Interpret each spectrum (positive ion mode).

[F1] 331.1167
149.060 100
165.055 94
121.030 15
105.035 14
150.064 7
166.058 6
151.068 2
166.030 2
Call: Ion C18H19O6+, likely [M+H]+ of C18H18O6; structure open. Estimated probability 0.95. Retention time: 5.6 min.
Peaks:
- 105.035 C7H5O+
- 121.030 C7H5O2+
- 149.060 C9H9O2+ (loss of C9H10O4)
- 165.055 C9H9O3+ (loss of C9H10O3)
Possible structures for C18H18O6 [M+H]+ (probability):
- O=C(OCCOCCOC(=O)c1ccc(O)cc1)c1ccccc1 (in silico): 0.15
- O=C(OCCOCCOC(=O)c1ccccc1O)c1ccccc1 (in silico): 0.03
- none of these: 0.82

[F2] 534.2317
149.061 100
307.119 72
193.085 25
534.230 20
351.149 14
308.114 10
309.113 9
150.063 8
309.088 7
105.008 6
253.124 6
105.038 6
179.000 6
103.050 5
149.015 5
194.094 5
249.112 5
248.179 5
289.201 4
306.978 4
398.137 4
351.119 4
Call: Ion C27H36NO10+, likely [M+NH4]+ of C27H32O10; structure open. Estimated probability 0.91. Retention time: 5.8 min.
Peaks:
- 149.061 C9H9O2+
- 193.085 C11H13O3+
- 249.112 C14H17O4+
- 253.124 C17H17O2+
- 289.201 C15H29O5+
- 307.119 C16H19O6+
- 308.114 C15H18NO6+
- 309.113 C19H17O4+
- 534.230 precursor
Possible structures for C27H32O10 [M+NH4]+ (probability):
- O=C(CCCC(=O)OCCOCCOC(=O)c1ccccc1)OCCOCCOC(=O)c1ccccc1 (in silico): 0.20
- none of these: 0.80

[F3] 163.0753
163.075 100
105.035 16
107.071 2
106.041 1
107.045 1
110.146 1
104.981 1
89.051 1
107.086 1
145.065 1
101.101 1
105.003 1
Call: The ion is C10H11O2+. Possibly formed in the source. Estimated probability 1.00. Retention time: 5.8 min.
Peaks:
- 105.035 C7H5O+ (loss of C3H6O)
- 163.075 precursor

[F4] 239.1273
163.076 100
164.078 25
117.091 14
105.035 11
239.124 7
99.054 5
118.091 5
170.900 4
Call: Ion C13H19O4+, likely [M+H]+ of C13H18O4; structure open. Estimated probability 0.98. Retention time: 5.9 min.
Peaks:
- 105.035 C7H5O+ (loss of C6H14O3)
- 117.091 C6H13O2+ (loss of C7H6O2)
- 163.076 C10H11O2+ (loss of C3H8O2)
Possible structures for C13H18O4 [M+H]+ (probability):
- 1-(2-hydroxypropoxy)propan-2-yl benzoate, CC(O)COCC(C)OC(=O)c1ccccc1: 0.30
- 3-(3-hydroxypropoxy)propyl benzoate, O=C(OCCCOCCCO)c1ccccc1: 0.12
- 2-(2-hydroxypropoxy)propyl benzoate, CC(O)COC(C)COC(=O)c1ccccc1: 0.06
- 1-(1-hydroxypropan-2-yloxy)propan-2-yl benzoate, CC(CO)OCC(C)OC(=O)c1ccccc1: 0.06
- 2-(1-hydroxypropan-2-yloxy)propyl benzoate, CC(CO)OC(C)COC(=O)c1ccccc1: 0.03
- none of these: 0.43

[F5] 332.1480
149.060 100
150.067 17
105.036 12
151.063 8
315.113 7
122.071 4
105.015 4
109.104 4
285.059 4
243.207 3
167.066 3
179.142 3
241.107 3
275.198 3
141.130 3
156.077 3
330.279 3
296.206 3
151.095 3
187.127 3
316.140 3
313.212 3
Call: Best structure, with high confidence: Diethylene glycol dibenzoate, O=C(OCCOCCOC(=O)c1ccccc1)c1ccccc1 (C18H18O5, [M+NH4]+). Estimated probability 0.92. Retention time: 5.9 min.
Peaks:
- 149.060 C9H9O2+ (piece *CCOC(=O)c1ccccc1)
Possible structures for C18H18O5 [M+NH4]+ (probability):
- Diethylene glycol dibenzoate, O=C(OCCOCCOC(=O)c1ccccc1)c1ccccc1: 0.92
- none of these: 0.08

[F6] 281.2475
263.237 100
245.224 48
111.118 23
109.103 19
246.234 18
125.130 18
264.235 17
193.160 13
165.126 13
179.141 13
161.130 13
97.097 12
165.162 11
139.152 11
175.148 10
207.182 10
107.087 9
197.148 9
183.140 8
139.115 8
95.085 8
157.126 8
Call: The ion is C18H33O2+. Estimated probability 0.99. Retention time: 6.2 min.
Peaks:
- 95.085 C7H11+ (loss of C11H22O2)
- 109.103 C8H13+ (loss of C10H20O2)
- 111.118 C8H15+ (loss of C10H18O2)
- 165.126 C11H17O+ (loss of C7H16O)
- 183.140 C11H19O2+ (loss of C7H14)
- 193.160 C13H21O+ (loss of C5H12O)
- 245.224 C18H29+ (loss of 2 H2O)
- 263.237 C18H31O+ (loss of H2O)

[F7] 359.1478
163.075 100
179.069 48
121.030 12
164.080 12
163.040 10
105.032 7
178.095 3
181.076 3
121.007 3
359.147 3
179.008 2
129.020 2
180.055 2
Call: Ion C20H23O6+, likely [M+H]+ of C20H22O6; structure open. Estimated probability 0.92. Retention time: 6.3 min.
Peaks:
- 105.032 C7H5O+
- 121.030 C7H5O2+
- 163.040 C9H7O3+ (loss of C11H16O3)
- 163.075 C10H11O2+ (loss of C10H12O4)
- 179.069 C10H11O3+ (loss of C10H12O3)
- 359.147 precursor

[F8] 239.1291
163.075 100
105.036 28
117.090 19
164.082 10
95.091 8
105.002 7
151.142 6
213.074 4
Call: Ion C13H19O4+, likely [M+H]+ of C13H18O4; structure open. Estimated probability 0.98. Retention time: 6.4 min.
Peaks:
- 117.090 C6H13O2+ (loss of C7H6O2)
- 163.075 C10H11O2+ (loss of C3H8O2)
Possible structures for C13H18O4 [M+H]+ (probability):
- 1-(2-hydroxypropoxy)propan-2-yl benzoate, CC(O)COCC(C)OC(=O)c1ccccc1: 0.30
- 3-(3-hydroxypropoxy)propyl benzoate, O=C(OCCCOCCCO)c1ccccc1: 0.12
- 2-(2-hydroxypropoxy)propyl benzoate, CC(O)COC(C)COC(=O)c1ccccc1: 0.06
- 1-(1-hydroxypropan-2-yloxy)propan-2-yl benzoate, CC(CO)OCC(C)OC(=O)c1ccccc1: 0.06
- 2-(1-hydroxypropan-2-yloxy)propyl benzoate, CC(CO)OC(C)COC(=O)c1ccccc1: 0.03
- none of these: 0.43

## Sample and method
Sample origin: Homo sapiens
MS platform: maXis
Sample metadata: clinical group: deceased; extract: 80% methanol; material: skin swab; treatment: decomposition of donor body outdoors; method: reverse phase C18, positive ESI, maXis II
Project: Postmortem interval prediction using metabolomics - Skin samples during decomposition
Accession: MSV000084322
